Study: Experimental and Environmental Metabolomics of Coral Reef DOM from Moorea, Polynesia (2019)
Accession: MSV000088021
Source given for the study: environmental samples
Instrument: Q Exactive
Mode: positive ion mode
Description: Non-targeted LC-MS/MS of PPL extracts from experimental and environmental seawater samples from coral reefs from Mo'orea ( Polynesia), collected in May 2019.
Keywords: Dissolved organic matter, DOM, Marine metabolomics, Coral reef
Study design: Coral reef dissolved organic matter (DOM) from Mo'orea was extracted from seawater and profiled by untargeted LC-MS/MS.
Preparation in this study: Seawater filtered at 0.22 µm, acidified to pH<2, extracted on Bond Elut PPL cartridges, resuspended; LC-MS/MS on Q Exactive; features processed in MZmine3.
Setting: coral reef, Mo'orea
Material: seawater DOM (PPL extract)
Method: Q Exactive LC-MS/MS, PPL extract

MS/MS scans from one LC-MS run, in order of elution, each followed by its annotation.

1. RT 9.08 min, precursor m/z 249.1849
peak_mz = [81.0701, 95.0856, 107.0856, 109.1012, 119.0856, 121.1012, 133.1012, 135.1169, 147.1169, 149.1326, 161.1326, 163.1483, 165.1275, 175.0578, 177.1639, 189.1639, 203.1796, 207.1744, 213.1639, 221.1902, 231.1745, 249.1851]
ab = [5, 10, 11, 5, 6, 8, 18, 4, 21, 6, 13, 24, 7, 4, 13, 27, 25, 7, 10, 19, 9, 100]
ann = ["C6H9+", "C7H11+", "C8H11+", "C8H13+", "C9H11+", "C9H13+", "C10H13+", "C10H15+", "C11H15+", "C11H17+", "C12H17+ loss of C4H8O2", "C12H19+ loss of C4H6O2", "C11H17O+ loss of C5H8O", "", "C13H21+ loss of C3H4O2", "C14H21+ loss of C2H4O2", "C15H23+ loss of CH2O2", "C14H23O+ loss of C2H2O", "C16H21+ loss of 2 H2O", "C15H25O+ loss of CO", "C16H23O+ loss of H2O", "C16H25O2+ precursor"]
Annotation?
Composition C16H25O2+; not identified further. Confidence 1.00.

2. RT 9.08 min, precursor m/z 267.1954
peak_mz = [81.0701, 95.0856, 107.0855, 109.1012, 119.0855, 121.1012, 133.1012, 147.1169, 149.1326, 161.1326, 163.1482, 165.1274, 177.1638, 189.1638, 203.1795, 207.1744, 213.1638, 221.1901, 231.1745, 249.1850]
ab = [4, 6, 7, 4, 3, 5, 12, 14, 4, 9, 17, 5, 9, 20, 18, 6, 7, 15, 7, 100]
ann = ["", "C7H11+", "C8H11+", "", "", "C9H13+", "C10H13+", "C11H15+", "", "C12H17+", "C12H19+", "C11H17O+", "C13H21+ loss of C3H6O3", "C14H21+ loss of C2H6O3", "C15H23+ loss of CH2O2 + H2O", "C14H23O+ loss of C2H4O2", "C16H21+ loss of 3 H2O", "C15H25O+ loss of CH2O2", "C16H23O+ loss of 2 H2O", "C16H25O2+ loss of H2O"]
Annotation?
Ion C16H27O3+, likely [M+H]+ of C16H26O3; structure open. Confidence 0.96.

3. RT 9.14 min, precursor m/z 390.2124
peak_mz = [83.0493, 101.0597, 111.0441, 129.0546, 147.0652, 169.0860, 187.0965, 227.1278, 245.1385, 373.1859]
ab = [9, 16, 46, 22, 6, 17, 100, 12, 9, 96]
ann = ["C5H7O+", "C5H9O2+", "C6H7O2+", "C6H9O3+", "C6H11O4+", "C9H13O3+", "C9H15O4+", "C12H19O4+", "C12H21O5+", "C18H29O8+ loss of NH3"]
Annotation?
Composition C18H32NO8+; not identified further. Likely class: Carboxylic acids and derivatives. Confidence 1.00.

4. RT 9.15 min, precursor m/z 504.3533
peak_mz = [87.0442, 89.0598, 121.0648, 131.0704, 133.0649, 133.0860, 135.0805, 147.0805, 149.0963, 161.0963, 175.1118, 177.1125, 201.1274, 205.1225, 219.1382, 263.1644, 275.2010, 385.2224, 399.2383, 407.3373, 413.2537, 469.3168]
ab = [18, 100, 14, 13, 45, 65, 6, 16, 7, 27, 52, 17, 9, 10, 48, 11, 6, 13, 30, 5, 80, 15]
ann = ["C4H7O2+", "C4H9O2+", "C8H9O+", "C6H11O3+", "C9H9O+", "C6H13O3+", "C9H11O+", "C10H11O+", "C10H13O+", "C11H13O+", "C12H15O+", "C8H17O4+", "C14H17O+", "C13H17O2+", "C14H19O2+", "C16H23O3+", "C18H27O2+", "", "", "C22H47O6+ loss of C4H3NO2", "", "C26H45O7+ loss of H2O + NH3"]
Which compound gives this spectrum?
Ion C26H50NO8+, likely [M+NH4]+ of C26H46O8; structure open. Confidence 0.98.

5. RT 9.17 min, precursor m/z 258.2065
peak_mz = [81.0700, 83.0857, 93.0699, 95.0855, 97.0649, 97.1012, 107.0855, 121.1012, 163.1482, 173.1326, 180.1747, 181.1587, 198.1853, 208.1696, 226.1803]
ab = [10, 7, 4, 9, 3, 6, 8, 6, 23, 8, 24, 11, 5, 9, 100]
ann = ["C6H9+", "C6H11+", "", "C7H11+", "", "C7H13+", "C8H11+", "C9H13+", "C12H19+ loss of C2H9NO3", "C13H17+ loss of CH11NO3", "C12H22N+ loss of C2H6O3", "C12H21O+ loss of C2H7NO2", "C12H24NO+ loss of C2H4O2", "C13H22NO+ loss of CH6O2", "C13H24NO2+ loss of CH4O"]
Which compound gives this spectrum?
Composition C14H28NO3+; not identified further. Likely class: Fatty Acyls. Confidence 1.00.

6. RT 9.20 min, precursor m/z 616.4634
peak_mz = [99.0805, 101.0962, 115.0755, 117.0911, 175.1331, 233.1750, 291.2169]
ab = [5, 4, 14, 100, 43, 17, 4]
ann = ["C6H11O+", "C6H13O+", "C6H11O2+", "C6H13O2+", "C9H19O3+", "C12H25O4+", ""]
What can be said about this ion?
PPG (10), CC(O)COC(C)COC(C)COC(C)COC(C)COC(C)COC(C)COC(C)COC(C)COC(C)CO or a close isomer (C30H62O11, [M+NH4]+). Likely class: Organooxygen compounds. Confidence 0.95.
Chance of each structure for C30H62O11 [M+NH4]+: PPG (10), CC(O)COC(C)COC(C)COC(C)COC(C)COC(C)COC(C)COC(C)COC(C)COC(C)CO 0.48; CC(O)COC(C)COC(C)COC(C)COC(C)COCC(C)OCC(C)OCC(C)OCC(C)OCC(C)O 0.10; something else 0.42

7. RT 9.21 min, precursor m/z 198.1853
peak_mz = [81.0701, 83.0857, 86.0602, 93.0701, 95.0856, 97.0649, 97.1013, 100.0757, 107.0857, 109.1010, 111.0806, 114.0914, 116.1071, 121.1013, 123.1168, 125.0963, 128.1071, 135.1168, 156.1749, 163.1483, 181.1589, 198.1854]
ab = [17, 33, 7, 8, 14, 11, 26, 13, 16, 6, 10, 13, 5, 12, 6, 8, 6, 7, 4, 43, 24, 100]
ann = ["C6H9+", "C6H11+", "C4H8NO+", "C7H9+", "C7H11+", "C6H9O+", "C7H13+", "C5H10NO+ loss of C7H14", "C8H11+ loss of C4H13NO", "C8H13+ loss of C4H11NO", "C7H11O+ loss of C5H13N", "C6H12NO+ loss of C6H12", "C6H14NO+ loss of C6H10", "C9H13+ loss of C3H11NO", "C9H15+ loss of C3H9NO", "C8H13O+ loss of C4H11N", "C7H14NO+ loss of C5H10", "C10H15+ loss of C2H9NO", "C10H22N+ loss of C2H2O", "C12H19+ loss of H2O + NH3", "C12H21O+ loss of NH3", "C12H24NO+ precursor"]
What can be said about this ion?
Composition C12H24NO+; not identified further. Confidence 1.00.

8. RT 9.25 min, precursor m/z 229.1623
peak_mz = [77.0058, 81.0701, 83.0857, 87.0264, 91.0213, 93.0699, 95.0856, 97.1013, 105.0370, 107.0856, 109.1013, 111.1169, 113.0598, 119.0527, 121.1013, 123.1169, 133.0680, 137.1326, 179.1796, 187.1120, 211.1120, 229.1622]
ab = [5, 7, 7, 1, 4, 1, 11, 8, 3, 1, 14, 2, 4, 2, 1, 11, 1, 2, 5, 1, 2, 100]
ann = ["C2H5OS+", "C6H9+", "C6H11+", "C4H7S+", "C3H7OS+", "C7H9+", "C7H11+", "C7H13+", "C4H9OS+", "C8H11+", "C8H13+", "C8H15+", "", "C5H11OS+", "C9H13+", "C9H15+", "C6H13OS+ loss of C7H12", "C10H17+ loss of C3H8OS", "C13H23+ loss of H2OS", "", "", "C13H25OS+ precursor"]
Best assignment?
Ion C13H25OS+, likely [M+H]+ of C13H24OS; structure open. Confidence 0.91.

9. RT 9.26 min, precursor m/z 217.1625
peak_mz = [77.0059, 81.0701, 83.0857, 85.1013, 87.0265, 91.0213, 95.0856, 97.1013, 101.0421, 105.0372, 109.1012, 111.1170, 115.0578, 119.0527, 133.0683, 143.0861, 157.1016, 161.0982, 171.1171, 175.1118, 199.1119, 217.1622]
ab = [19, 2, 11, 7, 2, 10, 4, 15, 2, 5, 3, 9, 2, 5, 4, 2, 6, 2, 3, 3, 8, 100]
ann = ["C2H5OS+", "C6H9+", "C6H11+", "C6H13+", "C4H7S+", "C3H7OS+", "C7H11+", "C7H13+", "C5H9S+", "C4H9OS+", "C8H13+", "C8H15+", "C6H11S+", "C5H11OS+ loss of C7H14", "C6H13OS+ loss of C6H12", "", "", "", "", "", "", "C12H25OS+ precursor"]
Which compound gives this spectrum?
Ion C12H25OS+, likely [M+H]+ of C12H24OS; structure open. Confidence 0.91.

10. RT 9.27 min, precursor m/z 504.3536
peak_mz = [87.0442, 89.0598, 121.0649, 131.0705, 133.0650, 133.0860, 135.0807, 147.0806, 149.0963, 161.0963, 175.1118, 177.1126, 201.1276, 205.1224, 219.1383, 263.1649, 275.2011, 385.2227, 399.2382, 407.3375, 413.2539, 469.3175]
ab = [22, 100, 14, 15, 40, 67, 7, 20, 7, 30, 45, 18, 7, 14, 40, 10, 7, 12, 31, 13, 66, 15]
ann = ["C4H7O2+", "C4H9O2+", "C8H9O+", "C6H11O3+", "C9H9O+", "C6H13O3+", "C9H11O+", "C10H11O+", "C10H13O+", "C11H13O+", "C12H15O+", "C8H17O4+", "C14H17O+", "C13H17O2+", "C14H19O2+", "C16H23O3+", "C18H27O2+", "", "", "C22H47O6+ loss of C4H3NO2", "", "C26H45O7+ loss of H2O + NH3"]
Best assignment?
Ion C26H50NO8+, likely [M+NH4]+ of C26H46O8; structure open. Confidence 0.98.

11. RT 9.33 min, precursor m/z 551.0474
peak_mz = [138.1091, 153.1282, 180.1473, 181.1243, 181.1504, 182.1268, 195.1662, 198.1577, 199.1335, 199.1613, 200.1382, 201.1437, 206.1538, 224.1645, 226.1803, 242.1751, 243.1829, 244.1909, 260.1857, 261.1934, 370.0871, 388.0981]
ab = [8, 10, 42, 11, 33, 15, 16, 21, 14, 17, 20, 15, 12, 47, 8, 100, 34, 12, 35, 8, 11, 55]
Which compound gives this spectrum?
Not annotated.

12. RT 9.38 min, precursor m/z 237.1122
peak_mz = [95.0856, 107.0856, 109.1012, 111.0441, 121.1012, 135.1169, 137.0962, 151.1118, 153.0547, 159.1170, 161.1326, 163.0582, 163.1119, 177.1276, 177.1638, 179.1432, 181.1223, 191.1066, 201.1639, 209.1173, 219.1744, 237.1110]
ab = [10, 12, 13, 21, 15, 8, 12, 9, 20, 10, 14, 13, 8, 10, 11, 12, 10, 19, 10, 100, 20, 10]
ann = ["C7H11+", "C8H11+", "C8H13+", "C6H7O2+", "C9H13+", "C10H15+", "C9H13O+", "C10H15O+ loss of C3H2O3", "C8H9O3+ loss of C5H8O", "C12H15+ loss of CH2O4", "", "", "C11H15O+ loss of C2H2O3", "", "", "", "C11H17O2+ loss of C2O2", "C12H15O2+ loss of CH2O2", "", "C12H17O3+ loss of CO", "", "C13H17O4+ precursor"]
Best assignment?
Composition C13H17O4+; not identified further. Confidence 0.99.

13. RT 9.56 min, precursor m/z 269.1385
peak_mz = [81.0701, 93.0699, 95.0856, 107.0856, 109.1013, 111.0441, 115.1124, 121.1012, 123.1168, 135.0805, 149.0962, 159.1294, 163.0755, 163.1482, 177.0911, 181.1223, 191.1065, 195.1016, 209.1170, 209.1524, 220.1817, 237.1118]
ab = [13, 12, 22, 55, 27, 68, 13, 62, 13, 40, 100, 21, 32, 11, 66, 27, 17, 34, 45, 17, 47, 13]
ann = ["C6H9+", "C7H9+", "C7H11+", "C8H11+", "C8H13+", "C6H7O2+", "C7H15O+", "C9H13+", "C9H15+", "C9H11O+", "C10H13O+", "", "C10H11O2+", "C12H19+", "C11H13O2+ loss of C3H8O3", "C11H17O2+ loss of C3H4O3", "C12H15O2+ loss of C2H6O3", "C11H15O3+ loss of C3H6O2", "C12H17O3+ loss of C2H4O2", "", "", "C13H17O4+ loss of CH4O"]
What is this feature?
Composition C14H21O5+; not identified further. Confidence 1.00.

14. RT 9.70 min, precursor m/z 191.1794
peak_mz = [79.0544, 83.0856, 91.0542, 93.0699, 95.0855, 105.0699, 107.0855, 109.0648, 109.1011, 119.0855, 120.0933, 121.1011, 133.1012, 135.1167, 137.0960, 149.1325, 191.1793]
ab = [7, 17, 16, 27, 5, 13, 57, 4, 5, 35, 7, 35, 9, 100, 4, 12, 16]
ann = ["C6H7+", "C6H11+", "C7H7+", "C7H9+ loss of C7H14", "C7H11+ loss of C7H12", "C8H9+ loss of C6H14", "C8H11+ loss of C6H12", "", "C8H13+ loss of C6H10", "C9H11+ loss of C5H12", "", "C9H13+ loss of C5H10", "C10H13+ loss of C4H10", "C10H15+ loss of C4H8", "", "C11H17+ loss of C3H6", "C14H23+ precursor"]
Which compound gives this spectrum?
Composition C14H23+; not identified further. Possibly formed in the source. Confidence 1.00.

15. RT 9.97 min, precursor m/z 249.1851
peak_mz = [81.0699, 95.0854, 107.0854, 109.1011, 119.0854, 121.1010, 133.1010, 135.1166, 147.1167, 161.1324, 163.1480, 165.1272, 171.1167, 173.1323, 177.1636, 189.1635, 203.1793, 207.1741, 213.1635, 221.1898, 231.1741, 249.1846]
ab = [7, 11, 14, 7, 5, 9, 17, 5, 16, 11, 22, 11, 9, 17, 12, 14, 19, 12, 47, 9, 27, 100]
ann = ["C6H9+", "C7H11+", "C8H11+", "C8H13+", "C9H11+", "C9H13+", "C10H13+", "C10H15+", "C11H15+", "C12H17+ loss of C4H8O2", "C12H19+ loss of C4H6O2", "C11H17O+ loss of C5H8O", "C13H15+ loss of C3H10O2", "C13H17+ loss of C3H8O2", "C13H21+ loss of C3H4O2", "C14H21+ loss of C2H4O2", "C15H23+ loss of CH2O2", "C14H23O+ loss of C2H2O", "C16H21+ loss of 2 H2O", "C15H25O+ loss of CO", "C16H23O+ loss of H2O", "C16H25O2+ precursor"]
Which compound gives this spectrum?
Composition C16H25O2+; not identified further. Confidence 1.00.

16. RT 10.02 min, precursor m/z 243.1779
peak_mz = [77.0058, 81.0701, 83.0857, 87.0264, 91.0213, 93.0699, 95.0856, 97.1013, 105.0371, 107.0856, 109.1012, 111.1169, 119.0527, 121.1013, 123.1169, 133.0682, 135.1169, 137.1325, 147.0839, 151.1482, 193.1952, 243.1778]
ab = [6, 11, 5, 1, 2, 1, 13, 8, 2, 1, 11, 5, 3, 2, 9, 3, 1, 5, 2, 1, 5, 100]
ann = ["C2H5OS+", "C6H9+", "C6H11+", "C4H7S+", "C3H7OS+", "C7H9+", "C7H11+", "C7H13+", "C4H9OS+", "C8H11+", "C8H13+", "C8H15+", "C5H11OS+", "C9H13+", "C9H15+", "C6H13OS+", "C10H15+", "C10H17+", "C7H15OS+ loss of C7H12", "C11H19+ loss of C3H8OS", "C14H25+ loss of H2OS", "C14H27OS+ precursor"]
What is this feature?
Composition C14H27OS+; not identified further. Confidence 0.90.

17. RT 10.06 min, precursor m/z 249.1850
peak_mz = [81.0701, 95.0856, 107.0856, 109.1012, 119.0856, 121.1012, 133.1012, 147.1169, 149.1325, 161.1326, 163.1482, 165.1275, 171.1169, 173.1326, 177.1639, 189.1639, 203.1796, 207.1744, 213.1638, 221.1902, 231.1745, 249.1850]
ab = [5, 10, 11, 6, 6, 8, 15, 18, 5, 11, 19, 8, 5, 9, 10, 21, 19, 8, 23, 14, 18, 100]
ann = ["C6H9+", "C7H11+", "C8H11+", "C8H13+", "C9H11+", "C9H13+", "C10H13+", "C11H15+", "C11H17+", "C12H17+ loss of C4H8O2", "C12H19+ loss of C4H6O2", "C11H17O+ loss of C5H8O", "C13H15+ loss of C3H10O2", "C13H17+ loss of C3H8O2", "C13H21+ loss of C3H4O2", "C14H21+ loss of C2H4O2", "C15H23+ loss of CH2O2", "C14H23O+ loss of C2H2O", "C16H21+ loss of 2 H2O", "C15H25O+ loss of CO", "C16H23O+ loss of H2O", "C16H25O2+ precursor"]
Identity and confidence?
Composition C16H25O2+; not identified further. Confidence 1.00.

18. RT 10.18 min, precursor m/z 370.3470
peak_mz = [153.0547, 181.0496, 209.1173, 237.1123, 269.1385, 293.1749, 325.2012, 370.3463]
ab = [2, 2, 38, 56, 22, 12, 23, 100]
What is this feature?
Not annotated.

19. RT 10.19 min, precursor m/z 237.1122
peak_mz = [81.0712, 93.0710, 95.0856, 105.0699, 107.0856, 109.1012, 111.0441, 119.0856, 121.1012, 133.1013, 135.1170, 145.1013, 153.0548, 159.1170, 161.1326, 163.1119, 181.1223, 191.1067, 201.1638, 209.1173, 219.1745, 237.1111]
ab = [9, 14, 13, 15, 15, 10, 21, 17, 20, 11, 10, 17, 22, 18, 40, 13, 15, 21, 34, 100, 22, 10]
ann = ["", "", "C7H11+", "C8H9+", "C8H11+", "C8H13+", "C6H7O2+", "C9H11+", "C9H13+", "C10H13+", "C10H15+", "C11H13+ loss of C2H4O4", "C8H9O3+ loss of C5H8O", "C12H15+ loss of CH2O4", "", "C11H15O+ loss of C2H2O3", "C11H17O2+ loss of C2O2", "C12H15O2+ loss of CH2O2", "", "C12H17O3+ loss of CO", "", "C13H17O4+ precursor"]
What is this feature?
Composition C13H17O4+; not identified further. Confidence 0.99.
Chance of each structure for C13H16O4 [M+H]+: CC1(C)CC(=O)C2=C(C1)OC1OC(=O)CC21C 0.05; CC1(C)CC(=O)C2=C(C1)OC1(CCC(=O)O1)C2 0.05; something else 0.90

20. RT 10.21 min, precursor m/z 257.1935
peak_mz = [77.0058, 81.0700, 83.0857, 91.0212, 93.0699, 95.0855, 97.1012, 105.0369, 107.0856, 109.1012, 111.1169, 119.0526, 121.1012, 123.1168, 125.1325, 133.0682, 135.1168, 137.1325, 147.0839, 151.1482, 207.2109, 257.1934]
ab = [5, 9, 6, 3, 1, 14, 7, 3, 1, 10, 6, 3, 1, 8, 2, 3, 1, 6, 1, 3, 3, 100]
ann = ["C2H5OS+", "C6H9+", "C6H11+", "C3H7OS+", "C7H9+", "C7H11+", "C7H13+", "C4H9OS+", "C8H11+", "C8H13+", "C8H15+", "C5H11OS+", "C9H13+", "C9H15+", "C9H17+", "C6H13OS+", "C10H15+", "C10H17+", "C7H15OS+", "C11H19+", "C15H27+ loss of H2OS", "C15H29OS+ precursor"]
What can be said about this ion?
Ion C15H29OS+, likely [M+H]+ of C15H28OS; structure open. Confidence 0.90.

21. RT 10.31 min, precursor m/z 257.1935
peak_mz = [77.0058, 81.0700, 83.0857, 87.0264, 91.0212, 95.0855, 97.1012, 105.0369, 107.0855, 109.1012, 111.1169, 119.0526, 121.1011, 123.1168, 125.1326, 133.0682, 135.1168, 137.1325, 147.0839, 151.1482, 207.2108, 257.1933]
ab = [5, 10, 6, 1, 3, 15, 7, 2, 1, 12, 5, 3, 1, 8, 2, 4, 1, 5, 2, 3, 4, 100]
ann = ["C2H5OS+", "C6H9+", "C6H11+", "C4H7S+", "C3H7OS+", "C7H11+", "C7H13+", "C4H9OS+", "C8H11+", "C8H13+", "C8H15+", "C5H11OS+", "C9H13+", "C9H15+", "C9H17+", "C6H13OS+", "C10H15+", "C10H17+", "C7H15OS+", "C11H19+", "C15H27+ loss of H2OS", "C15H29OS+ precursor"]
Best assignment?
Composition C15H29OS+; not identified further. Confidence 0.95.

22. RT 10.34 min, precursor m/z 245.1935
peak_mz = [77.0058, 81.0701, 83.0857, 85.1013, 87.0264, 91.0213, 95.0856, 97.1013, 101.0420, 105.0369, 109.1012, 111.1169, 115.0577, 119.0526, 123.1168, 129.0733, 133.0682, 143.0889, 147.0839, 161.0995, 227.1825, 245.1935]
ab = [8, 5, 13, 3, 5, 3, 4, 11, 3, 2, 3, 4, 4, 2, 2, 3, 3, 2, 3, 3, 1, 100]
ann = ["C2H5OS+", "C6H9+", "C6H11+", "C6H13+", "C4H7S+", "C3H7OS+", "C7H11+", "C7H13+", "C5H9S+", "C4H9OS+", "C8H13+", "C8H15+", "C6H11S+", "C5H11OS+", "C9H15+", "C7H13S+", "C6H13OS+", "C8H15S+", "C7H15OS+ loss of C7H14", "C8H17OS+ loss of C6H12", "C14H27S+ loss of H2O", "C14H29OS+ precursor"]
What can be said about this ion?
Ion C14H29OS+, likely [M+H]+ of C14H28OS; structure open. Confidence 0.90.

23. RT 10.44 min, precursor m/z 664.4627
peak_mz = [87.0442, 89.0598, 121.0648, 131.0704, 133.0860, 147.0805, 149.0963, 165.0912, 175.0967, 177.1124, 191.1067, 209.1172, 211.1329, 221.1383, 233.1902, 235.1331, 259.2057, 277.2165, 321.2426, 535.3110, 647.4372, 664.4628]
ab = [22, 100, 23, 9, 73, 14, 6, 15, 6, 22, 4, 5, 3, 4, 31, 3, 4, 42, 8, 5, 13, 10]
ann = ["C4H7O2+", "C4H9O2+", "C8H9O+", "C6H11O3+", "C6H13O3+", "C10H11O+", "C10H13O+", "C10H13O2+", "C8H15O4+", "C8H17O4+", "C12H15O2+", "C12H17O3+", "C12H19O3+", "C10H21O5+", "", "", "", "C18H29O2+", "C20H33O3+", "", "C34H63O11+ loss of NH3", "C34H66NO11+ precursor"]
What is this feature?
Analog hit: Nonoxynol-9 | CCCCCCCCCc1ccc(OCCOCCOCCOCCOCCOCCOCCOCCOCCO)cc1 | [M+NH4]+ | delta +30.0106 | +CH2O. 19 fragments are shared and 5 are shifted. That gives C34H62O11 ([M+NH4]+). The formula is firmer than the structure.

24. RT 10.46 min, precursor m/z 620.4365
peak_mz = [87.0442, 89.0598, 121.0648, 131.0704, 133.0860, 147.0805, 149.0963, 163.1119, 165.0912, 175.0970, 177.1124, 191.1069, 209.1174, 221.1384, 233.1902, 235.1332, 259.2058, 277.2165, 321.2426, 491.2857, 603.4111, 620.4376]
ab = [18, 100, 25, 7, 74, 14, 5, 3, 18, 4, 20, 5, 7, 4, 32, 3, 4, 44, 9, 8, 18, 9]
ann = ["C4H7O2+", "C4H9O2+", "C8H9O+", "C6H11O3+", "C6H13O3+", "C10H11O+", "C10H13O+", "C11H15O+", "C10H13O2+", "C8H15O4+", "C8H17O4+", "C12H15O2+", "C12H17O3+", "C10H21O5+", "C16H25O+", "", "C18H27O+", "C18H29O2+", "C20H33O3+", "C24H43O10+", "C32H59O10+ loss of NH3", "C32H62NO10+ precursor"]
Which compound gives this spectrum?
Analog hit: Nonoxynol-9 | CCCCCCCCCc1ccc(OCCOCCOCCOCCOCCOCCOCCOCCOCCO)cc1 | [M+NH4]+ | delta -14.0157 | -CH2. 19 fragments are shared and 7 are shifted. Ion C32H62NO10+, neutral C32H58O10. Probably one CH2 fewer (demethylated form or lower homolog); the site is not known. The scaffold is a hypothesis.

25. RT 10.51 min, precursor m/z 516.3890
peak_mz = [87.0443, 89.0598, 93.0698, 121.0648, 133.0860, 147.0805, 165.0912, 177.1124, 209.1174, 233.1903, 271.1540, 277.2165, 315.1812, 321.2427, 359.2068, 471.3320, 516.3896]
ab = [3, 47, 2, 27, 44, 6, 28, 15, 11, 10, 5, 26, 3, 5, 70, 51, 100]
ann = ["C4H7O2+", "", "", "C8H9O+", "", "C10H11O+", "C10H13O2+", "", "C12H17O3+", "C16H25O+", "C14H23O5+", "C18H29O2+", "C16H27O6+", "", "C18H31O7+", "C26H47O7+ loss of C2H7N", "C28H54NO7+ precursor"]
Which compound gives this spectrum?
Ion C28H54NO7+, likely [M+NH4]+ of C28H50O7; structure open. Confidence 0.92.
